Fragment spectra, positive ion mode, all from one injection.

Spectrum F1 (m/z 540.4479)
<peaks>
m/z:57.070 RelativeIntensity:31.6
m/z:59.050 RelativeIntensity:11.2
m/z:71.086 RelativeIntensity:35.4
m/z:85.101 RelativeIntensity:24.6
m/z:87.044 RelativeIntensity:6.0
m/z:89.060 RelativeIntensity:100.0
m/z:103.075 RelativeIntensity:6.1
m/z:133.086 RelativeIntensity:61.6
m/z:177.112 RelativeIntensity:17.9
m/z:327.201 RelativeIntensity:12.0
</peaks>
C28H62NO8+; most likely C28H58O8 as [M+NH4]+. No structure assigned. Likely class: Organooxygen compounds. (p = 0.97). Elutes at 5.0 min.
Candidates for C28H58O8 [M+NH4]+, with the chance of each: CCCCCCCCCCCCCCOCCOCCOCCOCCOCCOCCOCCO 48% | none of these 52%
Peak formulas, by exact mass: 57.070 = C4H9+ | 59.050 = C3H7O+ | 71.086 = C5H11+ | 85.101 = C6H13+ | 87.044 = C4H7O2+ | 103.075 = C5H11O2+ | 327.201 = C14H31O8+

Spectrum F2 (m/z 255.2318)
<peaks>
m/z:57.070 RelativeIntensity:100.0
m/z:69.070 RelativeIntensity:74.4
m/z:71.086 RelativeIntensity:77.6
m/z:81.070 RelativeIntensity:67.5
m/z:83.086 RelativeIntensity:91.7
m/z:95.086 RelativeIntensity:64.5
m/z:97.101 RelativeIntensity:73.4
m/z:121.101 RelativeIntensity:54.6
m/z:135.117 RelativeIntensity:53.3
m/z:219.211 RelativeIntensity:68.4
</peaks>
The ion is C16H31O2+. Likely class: Fatty Acyls. (p = 1.00). Elutes at 5.0 min.
Peak formulas, by exact mass: 57.070 = C4H9+ | 69.070 = C5H9+ | 71.086 = C5H11+ | 81.070 = C6H9+ | 83.086 = C6H11+ | 95.086 = C7H11+ | 97.101 = C7H13+ | 135.117 = C10H15+ | 219.211 = C16H27+

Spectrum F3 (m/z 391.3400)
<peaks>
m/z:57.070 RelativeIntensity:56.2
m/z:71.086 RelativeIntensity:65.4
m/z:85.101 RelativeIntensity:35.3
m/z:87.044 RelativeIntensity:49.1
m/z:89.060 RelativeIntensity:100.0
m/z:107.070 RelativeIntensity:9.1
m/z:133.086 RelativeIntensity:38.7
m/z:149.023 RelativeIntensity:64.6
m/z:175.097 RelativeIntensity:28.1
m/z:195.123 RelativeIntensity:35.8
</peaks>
C22H47O5+; most likely C22H46O5 as [M+H]+. No structure assigned. Likely class: Organooxygen compounds. (p = 0.97). Elutes at 5.0 min.
Candidates for C22H46O5 [M+H]+, with the chance of each: 2-[2-[2-(2-tetradecoxyethoxy)ethoxy]ethoxy]ethanol, CCCCCCCCCCCCCCOCCOCCOCCOCCO 46% | none of these 54%
Peak formulas, by exact mass: 57.070 = C4H9+ | 71.086 = C5H11+ | 85.101 = C6H13+ | 87.044 = C4H7O2+ | 107.070 = C4H11O3+ | 175.097 = C8H15O4+ | 195.123 = C8H19O5+

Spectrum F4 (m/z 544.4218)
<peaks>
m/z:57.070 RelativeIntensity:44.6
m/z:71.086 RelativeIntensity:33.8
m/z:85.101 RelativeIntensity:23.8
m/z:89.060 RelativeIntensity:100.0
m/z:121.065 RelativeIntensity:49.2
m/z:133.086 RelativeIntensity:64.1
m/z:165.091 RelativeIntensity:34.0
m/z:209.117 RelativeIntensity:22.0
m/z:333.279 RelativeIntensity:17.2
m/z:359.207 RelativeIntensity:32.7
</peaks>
C30H58NO7+; most likely C30H54O7 as [M+NH4]+. No structure assigned. Likely class: Benzene and substituted derivatives. (p = 1.00). Elutes at 5.0 min.
Peak formulas, by exact mass: 57.070 = C4H9+ | 71.086 = C5H11+ | 85.101 = C6H13+ | 121.065 = C8H9O+ | 165.091 = C10H13O2+ | 209.117 = C12H17O3+ | 359.207 = C18H31O7+

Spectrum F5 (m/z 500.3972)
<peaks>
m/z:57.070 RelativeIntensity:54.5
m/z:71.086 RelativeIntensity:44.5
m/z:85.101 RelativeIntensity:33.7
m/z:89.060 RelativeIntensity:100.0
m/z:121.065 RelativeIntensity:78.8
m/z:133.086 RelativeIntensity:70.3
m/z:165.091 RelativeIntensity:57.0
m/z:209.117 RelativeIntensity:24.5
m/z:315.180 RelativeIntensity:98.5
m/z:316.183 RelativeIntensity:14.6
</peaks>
C28H54NO6+; most likely C28H50O6 as [M+NH4]+. No structure assigned. (p = 0.93). Elutes at 5.0 min.
Candidates for C28H50O6 [M+NH4]+, with the chance of each: CCCCCCCCCCCCc1ccc(OCCOCCOCCOCCOCCO)cc1 23% | CCCCCCCCCC(C)(C)c1ccc(OCCOCCOCCOCCOCCO)cc1 (in silico) 4% | none of these 73%
Peak formulas, by exact mass: 57.070 = C4H9+ | 71.086 = C5H11+ | 85.101 = C6H13+ | 121.065 = C8H9O+ | 165.091 = C10H13O2+ | 209.117 = C12H17O3+ | 315.180 = C16H27O6+

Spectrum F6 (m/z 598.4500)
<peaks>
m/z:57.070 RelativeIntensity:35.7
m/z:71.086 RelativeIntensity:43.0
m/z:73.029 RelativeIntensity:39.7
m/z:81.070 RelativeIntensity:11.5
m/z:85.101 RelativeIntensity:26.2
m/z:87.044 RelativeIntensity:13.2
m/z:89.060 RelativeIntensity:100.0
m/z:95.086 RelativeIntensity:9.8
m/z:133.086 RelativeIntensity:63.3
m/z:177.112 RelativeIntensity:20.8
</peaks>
C30H64NO10+; most likely C30H60O10 as [M+NH4]+. No structure assigned. (p = 0.96). Elutes at 5.1 min.
Candidates for C30H60O10 [M+NH4]+, with the chance of each: CCCCCCCCCCCCCC(=O)OCCOCCOCCOCCOCCOCCOCCOCCO 47% | none of these 53%
Peak formulas, by exact mass: 57.070 = C4H9+ | 71.086 = C5H11+ | 73.029 = C3H5O2+ | 81.070 = C6H9+ | 85.101 = C6H13+ | 87.044 = C4H7O2+ | 89.060 = C4H9O2+ | 95.086 = C7H11+ | 133.086 = C6H13O3+ | 177.112 = C8H17O4+

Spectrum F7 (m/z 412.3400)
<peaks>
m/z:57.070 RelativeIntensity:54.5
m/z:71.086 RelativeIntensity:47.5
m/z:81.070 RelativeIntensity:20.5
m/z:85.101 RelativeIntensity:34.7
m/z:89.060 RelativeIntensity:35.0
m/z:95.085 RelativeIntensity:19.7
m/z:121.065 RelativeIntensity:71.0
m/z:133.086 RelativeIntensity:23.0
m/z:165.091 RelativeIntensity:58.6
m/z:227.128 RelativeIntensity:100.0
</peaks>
C24H46NO4+; most likely C24H42O4 as [M+NH4]+. No structure assigned. (p = 0.96). Elutes at 5.1 min.
Candidates for C24H42O4 [M+NH4]+, with the chance of each: 2-[2-(2-dodecoxyethoxy)ethoxy]ethoxybenzene, CCCCCCCCCCCCOCCOCCOCCOc1ccccc1 16% | none of these 84%
Peak formulas, by exact mass: 57.070 = C4H9+ | 71.086 = C5H11+ | 81.070 = C6H9+ | 85.101 = C6H13+ | 95.085 = C7H11+ | 121.065 = C8H9O+ | 165.091 = C10H13O2+ | 227.128 = C12H19O4+

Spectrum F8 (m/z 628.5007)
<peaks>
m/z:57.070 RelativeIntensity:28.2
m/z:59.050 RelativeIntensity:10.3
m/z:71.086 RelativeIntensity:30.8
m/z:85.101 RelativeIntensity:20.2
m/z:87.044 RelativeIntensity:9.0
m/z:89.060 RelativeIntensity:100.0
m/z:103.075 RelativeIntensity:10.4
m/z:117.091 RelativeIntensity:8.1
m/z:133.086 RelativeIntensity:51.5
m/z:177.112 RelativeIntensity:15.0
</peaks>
Level 3: related to the [M+NH4]+ ion of Polidocanol, CCCCCCCCCCCCOCCOCCOCCOCCOCCOCCOCCOCCOCCO, with +C2H4 (+28.0313 Da). So [M+NH4]+ of C32H66O10. The scaffold is a hypothesis. Elutes at 5.1 min.
Peak formulas, by exact mass: 57.070 = C4H9+ | 71.086 = C5H11+ | 85.101 = C6H13+ | 87.044 = C4H7O2+ | 89.060 = C4H9O2+ | 117.091 = C6H13O2+ | 133.086 = C6H13O3+ | 177.112 = C8H17O4+

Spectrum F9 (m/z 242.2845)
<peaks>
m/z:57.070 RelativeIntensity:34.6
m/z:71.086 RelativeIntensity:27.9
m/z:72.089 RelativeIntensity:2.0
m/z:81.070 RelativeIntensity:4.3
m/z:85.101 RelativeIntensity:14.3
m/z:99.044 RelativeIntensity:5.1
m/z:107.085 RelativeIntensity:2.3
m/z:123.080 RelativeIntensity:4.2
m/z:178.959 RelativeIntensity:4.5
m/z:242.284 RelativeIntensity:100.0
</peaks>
The ion is C16H36N+. Likely class: Organonitrogen compounds. (p = 1.00). Elutes at 5.1 min.
Peak formulas, by exact mass: 57.070 = C4H9+ | 71.086 = C5H11+ | 85.101 = C6H13+ | 242.284 = C16H36N+ (precursor)

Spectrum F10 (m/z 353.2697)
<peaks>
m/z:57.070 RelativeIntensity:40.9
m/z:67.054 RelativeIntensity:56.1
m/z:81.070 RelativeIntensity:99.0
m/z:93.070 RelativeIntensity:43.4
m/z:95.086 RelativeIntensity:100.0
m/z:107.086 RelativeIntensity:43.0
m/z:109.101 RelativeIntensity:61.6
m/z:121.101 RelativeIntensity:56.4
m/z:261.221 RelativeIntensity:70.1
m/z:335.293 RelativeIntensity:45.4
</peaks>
C21H37O4+; most likely C21H36O4 as [M+H]+. No structure assigned. (p = 0.89). Elutes at 5.1 min.
Peak formulas, by exact mass: 57.070 = C4H9+ | 67.054 = C5H7+ | 81.070 = C6H9+ | 93.070 = C7H9+ | 95.086 = C7H11+ | 107.086 = C8H11+ | 109.101 = C8H13+ | 261.221 = C18H29O+

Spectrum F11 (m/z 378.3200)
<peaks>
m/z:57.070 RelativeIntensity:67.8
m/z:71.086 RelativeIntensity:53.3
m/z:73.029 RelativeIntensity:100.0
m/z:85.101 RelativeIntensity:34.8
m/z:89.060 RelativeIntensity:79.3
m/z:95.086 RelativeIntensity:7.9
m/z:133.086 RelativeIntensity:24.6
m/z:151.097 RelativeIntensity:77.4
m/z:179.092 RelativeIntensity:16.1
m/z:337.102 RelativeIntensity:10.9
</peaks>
C20H44NO5+; most likely C20H40O5 as [M+NH4]+. No structure assigned. (p = 0.95). Elutes at 5.2 min.
Candidates for C20H40O5 [M+NH4]+, with the chance of each: CCCCCCCCCCCCCOCCOCCOCCOC=O (in silico) 17% | none of these 83%
Peak formulas, by exact mass: 57.070 = C4H9+ | 71.086 = C5H11+ | 73.029 = C3H5O2+ | 85.101 = C6H13+ | 95.086 = C7H11+ | 151.097 = C6H15O4+ | 179.092 = C7H15O5+

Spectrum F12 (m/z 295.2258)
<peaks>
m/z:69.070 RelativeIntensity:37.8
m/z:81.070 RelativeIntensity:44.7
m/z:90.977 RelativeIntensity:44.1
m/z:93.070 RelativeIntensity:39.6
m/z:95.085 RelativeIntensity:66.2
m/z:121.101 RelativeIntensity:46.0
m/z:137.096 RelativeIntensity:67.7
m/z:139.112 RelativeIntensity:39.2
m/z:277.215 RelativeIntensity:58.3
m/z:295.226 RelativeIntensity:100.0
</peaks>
The ion is C18H31O3+. (p = 1.00). Elutes at 5.2 min.
Peak formulas, by exact mass: 69.070 = C5H9+ | 81.070 = C6H9+ | 93.070 = C7H9+ | 95.085 = C7H11+ | 137.096 = C9H13O+ | 139.112 = C9H15O+ | 277.215 = C18H29O2+ | 295.226 = C18H31O3+ (precursor)

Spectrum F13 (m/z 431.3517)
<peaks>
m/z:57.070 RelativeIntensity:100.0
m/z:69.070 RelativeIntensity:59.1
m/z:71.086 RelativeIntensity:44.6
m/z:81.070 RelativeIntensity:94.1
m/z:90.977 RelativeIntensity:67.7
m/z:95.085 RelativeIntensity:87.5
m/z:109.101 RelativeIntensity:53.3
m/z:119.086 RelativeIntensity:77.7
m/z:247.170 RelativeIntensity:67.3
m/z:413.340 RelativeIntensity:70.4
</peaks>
The ion is C28H47O3+. (p = 0.99). Elutes at 5.2 min.
Peak formulas, by exact mass: 57.070 = C4H9+ | 69.070 = C5H9+ | 71.086 = C5H11+ | 81.070 = C6H9+ | 95.085 = C7H11+ | 109.101 = C8H13+ | 119.086 = C9H11+ | 247.170 = C16H23O2+ | 413.340 = C28H45O2+

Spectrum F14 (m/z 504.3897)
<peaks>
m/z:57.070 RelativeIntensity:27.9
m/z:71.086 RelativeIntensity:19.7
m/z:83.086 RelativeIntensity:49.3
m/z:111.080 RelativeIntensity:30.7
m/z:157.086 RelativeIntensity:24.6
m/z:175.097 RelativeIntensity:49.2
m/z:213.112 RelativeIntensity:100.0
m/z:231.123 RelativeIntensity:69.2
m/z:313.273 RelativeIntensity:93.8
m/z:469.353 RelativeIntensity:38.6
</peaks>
C27H54NO7+; most likely C27H50O7 as [M+NH4]+. No structure assigned. Likely class: Glycerolipids. (p = 1.00). Elutes at 5.2 min.
Peak formulas, by exact mass: 57.070 = C4H9+ | 71.086 = C5H11+ | 83.086 = C6H11+ | 111.080 = C7H11O+ | 157.086 = C8H13O3+ | 175.097 = C8H15O4+ | 213.112 = C11H17O4+ | 231.123 = C11H19O5+ | 313.273 = C19H37O3+ | 469.353 = C27H49O6+

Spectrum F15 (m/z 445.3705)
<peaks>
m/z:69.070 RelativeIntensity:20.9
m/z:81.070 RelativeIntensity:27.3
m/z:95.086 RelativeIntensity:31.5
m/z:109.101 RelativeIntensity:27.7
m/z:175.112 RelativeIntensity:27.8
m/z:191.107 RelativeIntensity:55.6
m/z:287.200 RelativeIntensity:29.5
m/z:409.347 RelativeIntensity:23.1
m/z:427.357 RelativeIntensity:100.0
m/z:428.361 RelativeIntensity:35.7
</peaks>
C29H49O3+; most likely C29H48O3 as [M+H]+. No structure assigned. Likely class: Steroids and steroid derivatives. (p = 0.97). Elutes at 5.3 min.
Peak formulas, by exact mass: 69.070 = C5H9+ | 81.070 = C6H9+ | 95.086 = C7H11+ | 109.101 = C8H13+ | 175.112 = C12H15O+ | 191.107 = C12H15O2+ | 287.200 = C19H27O2+ | 409.347 = C29H45O+ | 427.357 = C29H47O2+

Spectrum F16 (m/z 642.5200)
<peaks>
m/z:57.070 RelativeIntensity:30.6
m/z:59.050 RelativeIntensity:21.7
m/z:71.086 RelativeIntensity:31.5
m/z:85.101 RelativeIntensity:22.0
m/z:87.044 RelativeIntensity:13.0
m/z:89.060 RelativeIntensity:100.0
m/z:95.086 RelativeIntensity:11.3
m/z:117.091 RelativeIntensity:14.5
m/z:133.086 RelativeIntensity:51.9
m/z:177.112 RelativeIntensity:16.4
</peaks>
C33H72NO10+; most likely C33H68O10 as [M+NH4]+. No structure assigned. Likely class: Organooxygen compounds. (p = 0.95). Elutes at 5.3 min.
Candidates for C33H68O10 [M+NH4]+, with the chance of each: CCCCCCCCCCCCCCCOCCOCCOCCOCCOCCOCCOCCOCCOCCO 30% | none of these 70%
Peak formulas, by exact mass: 57.070 = C4H9+ | 59.050 = C3H7O+ | 71.086 = C5H11+ | 85.101 = C6H13+ | 87.044 = C4H7O2+ | 89.060 = C4H9O2+ | 95.086 = C7H11+ | 117.091 = C6H13O2+ | 133.086 = C6H13O3+ | 177.112 = C8H17O4+

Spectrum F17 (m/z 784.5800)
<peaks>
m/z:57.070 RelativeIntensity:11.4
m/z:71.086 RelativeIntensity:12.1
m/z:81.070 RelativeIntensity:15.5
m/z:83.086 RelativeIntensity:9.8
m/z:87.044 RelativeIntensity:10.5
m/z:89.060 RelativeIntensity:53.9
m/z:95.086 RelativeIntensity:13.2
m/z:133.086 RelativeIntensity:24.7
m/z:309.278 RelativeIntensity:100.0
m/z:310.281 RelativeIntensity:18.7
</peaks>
C40H82NO13+; most likely C40H78O13 as [M+NH4]+. No structure assigned. (p = 0.93). Elutes at 5.3 min.
Candidates for C40H78O13 [M+NH4]+, with the chance of each: CCCCCCCCC=CCCCCCCCC(=O)OCCOCCOCCOCCOCCOCCOCCOCCOCCOCCOCCO (in silico) 20% | none of these 80%
Peak formulas, by exact mass: 57.070 = C4H9+ | 71.086 = C5H11+ | 81.070 = C6H9+ | 83.086 = C6H11+ | 87.044 = C4H7O2+ | 89.060 = C4H9O2+ | 95.086 = C7H11+ | 133.086 = C6H13O3+ | 309.278 = C20H37O2+

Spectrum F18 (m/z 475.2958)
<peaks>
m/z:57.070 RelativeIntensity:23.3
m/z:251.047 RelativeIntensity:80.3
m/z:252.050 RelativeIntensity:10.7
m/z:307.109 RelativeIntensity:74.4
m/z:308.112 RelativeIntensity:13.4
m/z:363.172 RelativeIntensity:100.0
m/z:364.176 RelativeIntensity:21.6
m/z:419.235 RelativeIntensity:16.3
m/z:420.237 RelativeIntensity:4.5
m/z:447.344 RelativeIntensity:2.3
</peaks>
C28H44O4P+; most likely C28H43O4P as [M+H]+. No structure assigned. Likely class: Organic phosphoric acids and derivatives. (p = 0.90). Elutes at 5.4 min.
Candidates for C28H43O4P [M+H]+, with the chance of each: bis(2,4-ditert-butylphenyl) hydrogen phosphate, CC(C)(C)c1ccc(OP(=O)(O)Oc2ccc(C(C)(C)C)cc2C(C)(C)C)c(C(C)(C)C)c1 30% | bis(2,6-ditert-butylphenyl) hydrogen phosphate, CC(C)(C)c1cccc(C(C)(C)C)c1OP(=O)(O)Oc1c(C(C)(C)C)cccc1C(C)(C)C 7% | CC(C)(C)CC(C)(C)c1ccc(OP(=O)(O)Oc2ccc(C(C)(C)CC(C)(C)C)cc2)cc1 4% | bis(3,5-ditert-butylphenyl) hydrogen phosphate, CC(C)(C)c1cc(OP(=O)(O)Oc2cc(C(C)(C)C)cc(C(C)(C)C)c2)cc(C(C)(C)C)c1 3% | none of these 56%
Peak formulas, by exact mass: 57.070 = C4H9+ | 251.047 = C12H12O4P+ | 307.109 = C16H20O4P+ | 363.172 = C20H28O4P+ | 419.235 = C24H36O4P+

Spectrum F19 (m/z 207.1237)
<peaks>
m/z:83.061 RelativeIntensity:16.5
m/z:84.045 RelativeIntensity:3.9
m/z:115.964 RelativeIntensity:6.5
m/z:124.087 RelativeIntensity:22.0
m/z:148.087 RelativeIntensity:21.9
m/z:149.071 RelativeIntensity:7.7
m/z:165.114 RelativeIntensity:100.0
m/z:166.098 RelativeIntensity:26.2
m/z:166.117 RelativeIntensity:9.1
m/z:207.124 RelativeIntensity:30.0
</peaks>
C10H15N4O+; most likely C10H14N4O as [M+H]+. No structure assigned. (p = 0.79). Elutes at 5.5 min.
Peak formulas, by exact mass: 83.061 = C4H7N2+ | 124.087 = C6H10N3+ | 148.087 = C8H10N3+ | 149.071 = C8H9N2O+ | 165.114 = C8H13N4+ | 166.098 = C8H12N3O+ | 207.124 = C10H15N4O+ (precursor)

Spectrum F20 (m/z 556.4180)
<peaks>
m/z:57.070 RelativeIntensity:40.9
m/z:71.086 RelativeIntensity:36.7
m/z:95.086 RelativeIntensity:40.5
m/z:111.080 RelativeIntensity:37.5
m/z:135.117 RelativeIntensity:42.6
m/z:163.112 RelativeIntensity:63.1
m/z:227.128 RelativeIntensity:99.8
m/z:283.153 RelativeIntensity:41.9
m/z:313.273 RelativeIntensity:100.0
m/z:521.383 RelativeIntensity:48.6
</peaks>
C31H58NO7+; most likely C31H54O7 as [M+NH4]+. No structure assigned. Likely class: Glycerolipids. (p = 0.97). Elutes at 5.5 min.
Peak formulas, by exact mass: 57.070 = C4H9+ | 71.086 = C5H11+ | 95.086 = C7H11+ | 111.080 = C7H11O+ | 135.117 = C10H15+ | 163.112 = C11H15O+ | 227.128 = C12H19O4+ | 283.153 = C15H23O5+ | 313.273 = C19H37O3+ | 521.383 = C31H53O6+

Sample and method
Sample origin: Homo sapiens
MS platform: Q Exactive
Extract: ethanol-water (9:1)
Material: arm skin swab
Method: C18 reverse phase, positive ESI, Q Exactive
Time: day 4
